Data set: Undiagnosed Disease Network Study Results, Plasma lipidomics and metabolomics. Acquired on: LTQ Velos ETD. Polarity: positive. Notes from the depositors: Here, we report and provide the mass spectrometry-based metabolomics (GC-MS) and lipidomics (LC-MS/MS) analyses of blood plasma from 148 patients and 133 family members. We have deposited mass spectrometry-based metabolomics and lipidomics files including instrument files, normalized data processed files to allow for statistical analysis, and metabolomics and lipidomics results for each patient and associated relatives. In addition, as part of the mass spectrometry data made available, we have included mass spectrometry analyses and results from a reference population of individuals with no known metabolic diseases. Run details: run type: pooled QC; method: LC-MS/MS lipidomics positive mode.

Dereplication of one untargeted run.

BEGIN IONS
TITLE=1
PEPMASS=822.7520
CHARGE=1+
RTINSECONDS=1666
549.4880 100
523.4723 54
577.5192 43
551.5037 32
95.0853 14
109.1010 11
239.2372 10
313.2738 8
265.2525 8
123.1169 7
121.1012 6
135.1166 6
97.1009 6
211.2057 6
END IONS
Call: Main product ions: 577.5192 C37H69O4+, 549.4880 C35H65O4+, 523.4723 C33H63O4+. [M+NH4]+ of TG 48:1, C51H96O6 (rule-based lipid annotation).

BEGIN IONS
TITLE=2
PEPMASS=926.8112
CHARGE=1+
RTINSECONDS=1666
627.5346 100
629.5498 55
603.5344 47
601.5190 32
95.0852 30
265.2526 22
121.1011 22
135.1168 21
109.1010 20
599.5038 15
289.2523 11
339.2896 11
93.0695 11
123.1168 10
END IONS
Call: Main product ions: 629.5498 C41H73O4+, 627.5346 C41H71O4+. Lipid: TG 56:5 (C59H104O6, [M+NH4]+). Only the total of carbons and double bonds is known.

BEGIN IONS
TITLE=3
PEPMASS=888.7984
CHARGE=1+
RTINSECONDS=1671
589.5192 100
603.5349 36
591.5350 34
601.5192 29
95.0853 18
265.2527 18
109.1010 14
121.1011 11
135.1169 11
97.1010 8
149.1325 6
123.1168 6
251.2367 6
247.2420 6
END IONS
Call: Peaks explained: 603.5349 C39H71O4+, 589.5192 C38H69O4+. Lipid: TG 53:3 (C56H102O6, [M+NH4]+). Sum composition; the individual chains are not resolved.

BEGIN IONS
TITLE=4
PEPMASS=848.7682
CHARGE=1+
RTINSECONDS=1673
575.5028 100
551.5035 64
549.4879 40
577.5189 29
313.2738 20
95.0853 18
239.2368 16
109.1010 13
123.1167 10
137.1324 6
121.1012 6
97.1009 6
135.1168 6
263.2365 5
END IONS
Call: Assigned ions: 577.5189 C37H69O4+, 575.5028 C37H67O4+, 551.5035 C35H67O4+, 549.4879 C35H65O4+. triacylglycerol; TG 50:2; C53H98O6; [M+NH4]+. Sum composition; the individual chains are not resolved.

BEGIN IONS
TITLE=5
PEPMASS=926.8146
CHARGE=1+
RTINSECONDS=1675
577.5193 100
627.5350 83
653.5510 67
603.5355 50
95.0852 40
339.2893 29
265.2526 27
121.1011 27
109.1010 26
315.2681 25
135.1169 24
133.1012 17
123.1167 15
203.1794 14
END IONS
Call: Fragment formulas: 627.5350 C41H71O4+, 577.5193 C37H69O4+. Lipid: TG 56:5 (C59H104O6, [M+NH4]+).

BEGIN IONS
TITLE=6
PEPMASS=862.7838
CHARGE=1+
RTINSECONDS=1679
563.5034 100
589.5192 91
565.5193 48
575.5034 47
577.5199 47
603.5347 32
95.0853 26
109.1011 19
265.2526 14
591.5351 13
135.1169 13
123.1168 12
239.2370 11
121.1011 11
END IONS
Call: Fragments: 589.5192 C38H69O4+, 565.5193 C36H69O4+, 563.5034 C36H67O4+. Lipid: TG 51:2 (C54H100O6, [M+NH4]+).

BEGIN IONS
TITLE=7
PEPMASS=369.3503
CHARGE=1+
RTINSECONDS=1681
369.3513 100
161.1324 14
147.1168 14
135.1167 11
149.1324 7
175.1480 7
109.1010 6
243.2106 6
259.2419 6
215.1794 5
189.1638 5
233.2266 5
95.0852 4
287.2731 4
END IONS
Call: Main product ions: 161.1324 C12H17+, 147.1168 C11H15+. Composition C27H45+; not identified further. Class: Steroids and steroid derivatives.

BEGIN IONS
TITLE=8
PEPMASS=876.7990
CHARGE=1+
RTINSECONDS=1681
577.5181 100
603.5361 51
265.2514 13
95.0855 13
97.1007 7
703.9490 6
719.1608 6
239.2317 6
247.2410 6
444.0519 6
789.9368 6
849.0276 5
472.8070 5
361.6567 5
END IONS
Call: Peaks explained: 603.5361 C39H71O4+, 577.5181 C37H69O4+. [M+NH4]+ of TG 52:2, C55H102O6 (rule-based lipid annotation). Sum composition; the individual chains are not resolved.

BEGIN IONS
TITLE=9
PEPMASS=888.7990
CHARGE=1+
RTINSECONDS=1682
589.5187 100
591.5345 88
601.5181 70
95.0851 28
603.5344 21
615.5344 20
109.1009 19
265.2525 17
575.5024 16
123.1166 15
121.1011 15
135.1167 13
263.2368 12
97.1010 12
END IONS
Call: Peaks explained: 601.5181 C39H69O4+, 591.5345 C38H71O4+, 589.5187 C38H69O4+. [M+NH4]+ of TG 53:3, C56H102O6 (rule-based lipid annotation).

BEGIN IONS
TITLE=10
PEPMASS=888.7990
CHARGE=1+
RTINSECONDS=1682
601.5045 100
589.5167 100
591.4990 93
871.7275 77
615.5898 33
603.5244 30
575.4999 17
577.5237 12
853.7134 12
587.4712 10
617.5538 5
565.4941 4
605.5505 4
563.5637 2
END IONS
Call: Fragment formulas: 615.5898 C38H79O5+, 591.4990 C37H67O5+, 589.5167 C38H69O4+. Composition C56H106NO6+; not identified further.

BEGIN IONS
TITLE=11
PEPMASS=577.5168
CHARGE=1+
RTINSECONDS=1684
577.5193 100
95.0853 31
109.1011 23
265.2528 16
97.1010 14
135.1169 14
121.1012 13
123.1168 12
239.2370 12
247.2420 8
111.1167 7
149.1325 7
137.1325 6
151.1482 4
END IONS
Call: Fragment formulas: 109.1011 C8H13+, 95.0853 C7H11+. Composition C37H69O4+; not identified further. Class: Glycerolipids.

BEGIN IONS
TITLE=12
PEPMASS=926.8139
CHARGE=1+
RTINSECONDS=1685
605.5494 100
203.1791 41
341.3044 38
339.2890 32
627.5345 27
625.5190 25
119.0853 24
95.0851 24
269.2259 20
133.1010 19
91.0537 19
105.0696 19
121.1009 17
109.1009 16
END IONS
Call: Peaks explained: 605.5494 C39H73O4+, 203.1791 C15H23+. triacylglycerol; TG 56:5; C59H104O6; [M+NH4]+.

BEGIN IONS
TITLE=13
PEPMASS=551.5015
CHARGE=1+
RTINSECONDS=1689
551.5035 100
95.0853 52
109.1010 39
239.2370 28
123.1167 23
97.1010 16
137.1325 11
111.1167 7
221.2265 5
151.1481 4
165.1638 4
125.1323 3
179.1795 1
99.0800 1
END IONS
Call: Main product ions: 239.2370 C16H31O+, 109.1010 C8H13+, 95.0853 C7H11+. Composition C35H67O4+; not identified further. Class: Glycerolipids.

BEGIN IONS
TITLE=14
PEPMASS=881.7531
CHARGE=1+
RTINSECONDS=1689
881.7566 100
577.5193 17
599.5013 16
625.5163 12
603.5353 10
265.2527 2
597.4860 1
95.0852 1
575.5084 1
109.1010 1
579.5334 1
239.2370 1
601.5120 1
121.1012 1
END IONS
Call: Assigned ions: 625.5163 C39H70NaO4+, 577.5193 C37H69O4+. C55H102NaO6+; most likely C55H102O6 as [M+Na]+. No structure assigned. Class: Glycerolipids.

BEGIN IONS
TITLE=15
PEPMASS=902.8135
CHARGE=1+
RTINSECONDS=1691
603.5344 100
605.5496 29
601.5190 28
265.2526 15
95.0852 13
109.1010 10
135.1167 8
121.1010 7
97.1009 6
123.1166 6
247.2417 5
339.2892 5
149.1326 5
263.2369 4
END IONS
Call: [M+NH4]+ of TG 54:3, C57H104O6 (rule-based lipid annotation). Only the total of carbons and double bonds is known.

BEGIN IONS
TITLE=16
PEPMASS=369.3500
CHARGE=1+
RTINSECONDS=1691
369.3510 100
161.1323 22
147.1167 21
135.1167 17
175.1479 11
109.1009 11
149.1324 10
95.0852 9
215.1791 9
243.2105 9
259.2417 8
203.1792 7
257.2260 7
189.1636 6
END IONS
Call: Main product ions: 161.1323 C12H17+, 147.1167 C11H15+. Composition C27H45+; not identified further. Class: Steroids and steroid derivatives.

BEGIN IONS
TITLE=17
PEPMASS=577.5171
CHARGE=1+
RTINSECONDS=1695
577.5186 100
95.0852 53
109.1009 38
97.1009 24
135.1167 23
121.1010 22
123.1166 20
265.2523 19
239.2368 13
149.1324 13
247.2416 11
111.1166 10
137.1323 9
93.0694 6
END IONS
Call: Fragments: 109.1009 C8H13+, 97.1009 C7H13+, 95.0852 C7H11+. Composition C37H69O4+; not identified further. Class: Glycerolipids.

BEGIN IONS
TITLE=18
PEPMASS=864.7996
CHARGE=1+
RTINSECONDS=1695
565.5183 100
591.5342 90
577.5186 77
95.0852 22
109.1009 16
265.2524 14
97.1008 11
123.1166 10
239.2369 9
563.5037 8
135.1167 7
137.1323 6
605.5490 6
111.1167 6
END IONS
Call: Main product ions: 591.5342 C38H71O4+, 577.5186 C37H69O4+, 565.5183 C36H69O4+, 265.2524 C18H33O+, 109.1009 C8H13+, 95.0852 C7H11+. [M+NH4]+ of TG 51:1, C54H102O6 (rule-based lipid annotation).

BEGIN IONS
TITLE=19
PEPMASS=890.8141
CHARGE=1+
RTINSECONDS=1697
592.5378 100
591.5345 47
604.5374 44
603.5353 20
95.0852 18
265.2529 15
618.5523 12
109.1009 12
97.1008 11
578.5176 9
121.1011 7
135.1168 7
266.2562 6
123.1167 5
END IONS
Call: Assigned ions: 603.5353 C39H71O4+, 591.5345 C38H71O4+, 95.0852 C7H11+. Lipid: TG 53:2 (C56H104O6, [M+NH4]+). Only the total of carbons and double bonds is known.

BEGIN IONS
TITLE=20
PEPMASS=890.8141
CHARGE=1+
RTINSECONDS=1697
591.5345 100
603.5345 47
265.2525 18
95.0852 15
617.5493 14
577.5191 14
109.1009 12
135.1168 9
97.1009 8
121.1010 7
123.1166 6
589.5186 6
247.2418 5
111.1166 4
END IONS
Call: Main product ions: 603.5345 C39H71O4+, 591.5345 C38H71O4+, 265.2525 C18H33O+. triacylglycerol; TG 53:2; C56H104O6; [M+NH4]+. Sum composition; the individual chains are not resolved.
